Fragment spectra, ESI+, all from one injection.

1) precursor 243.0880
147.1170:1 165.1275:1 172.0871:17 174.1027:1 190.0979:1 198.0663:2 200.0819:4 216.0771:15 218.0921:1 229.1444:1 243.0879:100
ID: Neutral formula C12H10N4O2 ([M+H]+); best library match lumichrome, SMILES [nH]1c(=O)[nH]c(=O)c2nc3cc(C)c(C)cc3nc12. (Pteridines and derivatives). Eluted at 0.2 min.
Peak assignments: 172.0871 C10H10N3+ (loss of C2HNO2) | 198.0663 C11H8N3O+ (loss of CH3NO) | 200.0819 C11H10N3O+ (loss of HNCO) | 216.0771 C11H10N3O2+ (loss of HCN) | 243.0879 C12H11N4O2+ (precursor)

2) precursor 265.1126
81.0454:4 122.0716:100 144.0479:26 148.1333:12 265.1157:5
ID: Composition C12H17N4OS+; not identified further. Class: Diazines. Eluted at 0.3 min.
Peak assignments: 81.0454 C4H5N2+ | 122.0716 C6H8N3+ | 144.0479 C6H10NOS+

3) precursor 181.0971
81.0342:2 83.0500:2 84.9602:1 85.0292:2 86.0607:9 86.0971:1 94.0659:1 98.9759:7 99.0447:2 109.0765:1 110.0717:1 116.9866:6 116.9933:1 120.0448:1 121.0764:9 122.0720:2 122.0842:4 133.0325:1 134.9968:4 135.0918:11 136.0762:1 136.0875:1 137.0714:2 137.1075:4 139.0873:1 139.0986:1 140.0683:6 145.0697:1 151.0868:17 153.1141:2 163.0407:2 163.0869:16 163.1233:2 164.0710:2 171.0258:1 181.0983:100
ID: Composition C9H13N2O2+; not identified further. Eluted at 0.3 min.
Peak assignments: 81.0342 C5H5O+ | 83.0500 C5H7O+ (loss of C4H6N2O) | 85.0292 C4H5O2+ (loss of C5H8N2) | 86.0607 C4H8NO+ (loss of C5H5NO) | 94.0659 C6H8N+ (loss of C3H5NO2) | 99.0447 C5H7O2+ (loss of C4H6N2) | 109.0765 C6H9N2+ (loss of C3H4O2) | 120.0448 C7H6NO+ (loss of C2H7NO) | 121.0764 C7H9N2+ (loss of C2H4O2) | 122.0720 C8H10O+• | 122.0842 C7H10N2+• | 135.0918 C8H11N2+ (loss of CH2O2) | 136.0762 C8H10NO+ (loss of CH3NO) | 137.0714 C7H9N2O+ (loss of C2H4O) | 137.1075 C8H13N2+ (loss of CO2) | 139.0873 C7H11N2O+ (loss of C2H2O) | 151.0868 C8H11N2O+ (loss of CH2O) | 163.0869 C9H11N2O+ (loss of H2O) | 164.0710 C9H10NO2+ (loss of NH3) | 181.0983 C9H13N2O2+ (precursor)

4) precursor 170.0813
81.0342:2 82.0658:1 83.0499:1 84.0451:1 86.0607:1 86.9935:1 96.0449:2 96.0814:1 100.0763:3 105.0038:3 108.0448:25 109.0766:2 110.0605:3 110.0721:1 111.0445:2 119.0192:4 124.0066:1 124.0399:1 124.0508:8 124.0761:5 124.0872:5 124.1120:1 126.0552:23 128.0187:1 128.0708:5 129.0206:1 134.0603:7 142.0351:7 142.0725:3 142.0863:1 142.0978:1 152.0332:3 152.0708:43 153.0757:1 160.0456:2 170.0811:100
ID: Composition C8H12NO3+; not identified further. Eluted at 0.3 min.
Peak assignments: 81.0342 C5H5O+ (loss of C3H7NO2) | 96.0449 C5H6NO+ (loss of C3H6O2) | 100.0763 C5H10NO+ (loss of C3H2O2) | 108.0448 C6H6NO+ (loss of C2H6O2) | 110.0605 C6H8NO+ (loss of C2H4O2) | 111.0445 C6H7O2+ (loss of C2H5NO) | 124.0761 C7H10NO+ (loss of CH2O2) | 126.0552 C6H8NO2+ (loss of C2H4O) | 128.0708 C6H10NO2+ (loss of C2H2O) | 134.0603 C8H8NO+ (loss of 2 H2O) | 152.0708 C8H10NO2+ (loss of H2O) | 170.0811 C8H12NO3+ (precursor)

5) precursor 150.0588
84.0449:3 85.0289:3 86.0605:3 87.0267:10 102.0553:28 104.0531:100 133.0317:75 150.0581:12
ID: [M+H]+ of C5H11NO2S: Methionine, CSCCC(N)C(=O)O. Class: Carboxylic acids and derivatives. Eluted at 0.4 min.
Peak assignments: 87.0267 C4H7S+ (loss of CH5NO2) | 102.0553 C4H8NO2+ (loss of CH4S) | 104.0531 C4H10NS+ (loss of CH2O2) | 133.0317 C5H9O2S+ (loss of NH3) | 150.0581 C5H12NO2S+ (precursor)
Candidates for C5H11NO2S [M+H]+, with the chance of each: Methionine, CSCCC(N)C(=O)O: 0.91 | something else: 0.09

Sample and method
Organism or sample type: Mus musculus
MS platform: Q Exactive
Study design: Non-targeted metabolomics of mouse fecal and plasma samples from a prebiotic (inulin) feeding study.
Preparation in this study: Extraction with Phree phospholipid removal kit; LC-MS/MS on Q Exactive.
Treatment: inulin prebiotic
Extract: Phree phospholipid removal kit
Material: feces
Study: Plasma and Fecal Samples
